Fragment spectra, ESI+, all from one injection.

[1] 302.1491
99.0551 92 "C4H7N2O+"
130.0658 99 "C9H8N+"
132.0823 44
142.0654 88 "C10H8N+"
143.0732 513 "C10H9N+•"
144.0779 107
154.0604 41 "C6H8N3O2+"
156.0802 55 "C11H10N+"
157.0877 45
158.0961 1000 "C11H12N+"
159.0897 51
167.0746 162
168.0803 348 "C12H10N+"
169.0888 43
170.0590 48 "C11H8NO+"
170.0972 157 "C12H12N+"
184.0747 40 "C12H10NO+"
185.1080 90 "C12H13N2+"
196.0767 99 "C13H10NO+"
256.1140 108
285.1295 56
ID: C16H20N3O3+; most likely C16H19N3O3 as [M+H]+. No structure assigned. Likely class: Harmala alkaloids. It comes off at 5.5 min.
Possible structures for C16H19N3O3 [M+H]+ (probability): CC(NC(=O)C1Cc2c([nH]c3ccccc23)C(C)N1)C(=O)O (in silico) (0.19); other (0.81)

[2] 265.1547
55.0579 320
57.0598 54
72.0831 1000
103.0554 69 "C8H7+"
120.0815 450 "C8H10N+ phenylalanine immonium"
166.0864 188 "C9H12NO2+ (*NC(Cc1ccccc1)C(=O)O)"
ID: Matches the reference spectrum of Valylphenylalanine. Formula C14H20N2O3, ion [M+H]+, structure CC(C)C(N)C(=O)NC(Cc1ccccc1)C(=O)O. Stereochemistry is not determined. It comes off at 5.3 min.

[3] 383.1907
70.0672 331
84.0460 443
129.0657 291 "C5H9N2O2+"
144.1013 1000 "C7H14NO2+"
167.0815 77 "C8H11N2O2+"
181.0966 49 "C9H13N2O2+"
195.0759 102 "C9H11N2O3+"
209.0929 53 "C10H13N2O3+"
212.1022 109 "C9H14N3O3+"
223.0733 63
240.0953 162
255.1332 110 "C12H19N2O4+"
ID: C17H27N4O6+; most likely C17H26N4O6 as [M+H]+. No structure assigned. It comes off at 5.3 min.
Possible structures for C17H26N4O6 [M+H]+ (probability): CCOC(=O)C1CCCN1C(=O)C(CCC(N)=O)NC(=O)C1CCC(=O)N1 (in silico) (0.21); other (0.79)

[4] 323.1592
55.0565 63
56.0523 46
84.0820 498
120.0791 52
130.0854 1000 "C6H12NO2+"
164.0689 126
323.1590 79 "C16H23N2O5+ (precursor)"
ID: C16H23N2O5+; most likely C16H22N2O5 as [M+H]+. No structure assigned. It comes off at 5.5 min.
Possible structures for C16H22N2O5 [M+H]+ (probability): CC(C)C(NCC(=O)O)C(=O)NC(Cc1ccccc1)C(=O)O (in silico) (0.14); CC(C)C(NCC(=O)NC(Cc1ccccc1)C(=O)O)C(=O)O (in silico) (0.03); other (0.83)

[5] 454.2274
55.0557 75
70.0660 223 "C4H8N+"
72.0812 271 "C4H10N+"
84.0434 293
116.0693 344
129.0659 367 "C5H9N2O2+"
136.0735 47
167.0777 78
183.1087 82 "C4H15N4O4+"
195.0797 159 "C14H11O+"
209.0782 68 "C6H13N2O6+"
212.1036 306 "C9H14N3O3+"
213.1199 166 "C5H17N4O5+"
215.1296 88 "C12H15N4+"
215.1407 98 "C10H19N2O3+"
223.0667 90 "C5H11N4O6+"
226.1183 121 "C10H16N3O3+"
227.1086 81
240.0957 1000
242.1523 78
269.1461 44 "C8H21N4O6+"
277.0803 45
311.1393 47 "C18H19N2O3+"
311.1665 530
339.1445 104
339.1600 491 "C19H21N3O3+•"
436.1806 63
ID: C20H32N5O7+; most likely C20H31N5O7 as [M+H]+. No structure assigned. It comes off at 5.2 min.
Possible structures for C20H31N5O7 [M+H]+ (probability): CC(C)C(NC(=O)C(CCC(N)=O)NC(=O)C1CCC(=O)N1)C(=O)N1CCCC1C(=O)O (in silico) (0.17); other (0.83)

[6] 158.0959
77.0408 67
89.0398 133
90.0480 44
91.0559 67
115.0554 397 "C9H7+"
116.0625 85
117.0577 199 "C8H7N+•"
128.0493 111 "C9H6N+"
130.0647 126 "C9H8N+"
141.0680 59
142.0656 224 "C10H8N+"
143.0735 1000 "C10H9N+•"
156.0821 88
158.0964 267 "C11H12N+ (precursor)"
ID: Composition C11H12N+; not identified further. Possibly formed in the source. It comes off at 5.5 min.

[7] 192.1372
51.0302 52
55.9390 61
56.9421 41
56.9702 95
65.0435 268
70.0672 211
82.0646 122 "C5H8N+"
91.0553 1000 "C7H7+"
96.0815 53 "C6H10N+"
134.0974 94 "C9H12N+"
146.0578 44
146.0979 65
149.0441 165
162.0568 103
164.0631 115
174.1156 48
174.1275 309 "C12H16N+"
192.1392 300 "C12H18NO+ (precursor)"
ID: C12H18NO+; most likely C12H17NO as [M+H]+. No structure assigned. It comes off at 5.4 min.
Possible structures for C12H17NO [M+H]+ (probability): DEET, CCN(CC)C(=O)c1cccc(C)c1 (0.32); other (0.68)

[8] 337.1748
91.0538 42 "C7H7+"
115.0548 107 "C9H7+"
132.0811 45 "C9H10N+"
133.0628 62
143.0486 177 "C10H7O+"
160.0757 135 "C10H10NO+"
161.0593 600 "C10H9O2+"
176.0730 230
178.0853 1000 "C10H12NO2+"
337.1769 278 "C17H25N2O5+ (precursor)"
ID: C17H25N2O5+; most likely C17H24N2O5 as [M+H]+. No structure assigned. Likely class: Carboxylic acids and derivatives. It comes off at 5.5 min.
Possible structures for C17H24N2O5 [M+H]+ (probability): CCC(C)C(NC(=O)C1Cc2cc(O)c(O)cc2C(C)N1)C(=O)O (in silico) (0.07); CC(C)CC(NC(=O)C1Cc2cc(O)c(O)cc2C(C)N1)C(=O)O (in silico) (0.03); other (0.90)

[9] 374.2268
72.0818 80 "C4H10N+"
84.0817 191 "C5H10N+"
130.0860 1000 "C6H12NO2+"
171.1469 49
217.1537 53 "C10H21N2O3+"
229.1539 401 "C11H21N2O3+"
257.1458 74
ID: C17H32N3O6+; most likely C17H31N3O6 as [M+H]+. No structure assigned. It comes off at 5.5 min.
Possible structures for C17H31N3O6 [M+H]+ (probability): COC(=O)NC(C(=O)NC(C(=O)NC(C(=O)O)C(C)C)C(C)C)C(C)C (0.39); other (0.61)

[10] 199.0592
51.0261 101
55.0203 49
65.0408 112
77.0395 255 "C6H5+"
79.0182 43
93.0334 49 "C6H5O+"
95.0491 117 "C6H7O+"
97.0289 278 "C5H5O2+"
107.0120 55
110.0385 44
111.0406 69
121.0276 48 "C7H5O2+"
125.0237 555 "C6H5O3+"
137.0224 40 "C7H5O3+"
140.0462 1000 "C7H8O3+•"
155.0689 56
181.0513 112
ID: [M+H]+ of C9H10O5. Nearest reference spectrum Syringic acid, COc1cc(C(=O)O)cc(OC)c1O; the fit is partial, so an isomer is as likely. It comes off at 5.3 min.

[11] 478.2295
70.0685 156
87.0555 70 "C3H7N2O+"
101.0710 270 "C4H9N2O+"
103.0479 57
116.0695 522
120.0809 579 "C8H10N+"
144.0663 67 "C6H10NO3+"
144.0798 134 "C10H10N+"
162.0887 95
178.0714 286
181.1004 75 "C14H13+"
190.0743 77
198.1172 157
203.0763 80 "C6H11N4O4+"
207.1125 1000 "C11H15N2O2+"
209.0902 54
224.0698 140 "C14H10NO2+"
224.0802 461 "C10H12N2O4+•"
226.1142 699 "C5H16N5O5+"
227.0987 478 "C5H15N4O6+"
235.1154 429
236.1224 201
242.0642 116 "C8H10N4O5+•"
244.1351 175 "C15H18NO2+"
252.1294 118 "C7H18N5O5+"
253.1268 148
254.0662 119
254.1292 297 "C15H16N3O+"
263.0980 61 "C8H15N4O6+"
263.1385 949 "C14H19N2O3+"
263.1511 375 "C13H19N4O2+"
303.1319 97
363.1387 107
363.1577 213
363.1769 338
460.2080 240
ID: C22H32N5O7+; most likely C22H31N5O7 as [M+H]+. No structure assigned. It comes off at 5.4 min.

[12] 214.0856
115.0530 46
127.0542 86 "C10H7+"
128.0478 105
130.0654 64 "C9H8N+"
139.0541 89 "C11H7+"
140.0511 40
154.0642 388 "C11H8N+"
166.0647 170 "C12H8N+"
167.0722 1000 "C12H9N+•"
168.0804 918 "C12H10N+"
169.0889 62
196.0755 42 "C13H10NO+"
ID: Composition C13H12NO2+; not identified further. It comes off at 5.5 min.

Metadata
Source given for the study: vinegar
MS platform: Agilent 5977B,  TripleTOF5600
Material: commercial vinegar
Dataset: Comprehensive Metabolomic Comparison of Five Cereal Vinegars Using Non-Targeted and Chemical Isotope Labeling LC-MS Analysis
Keywords: GC-MS, LC-MS
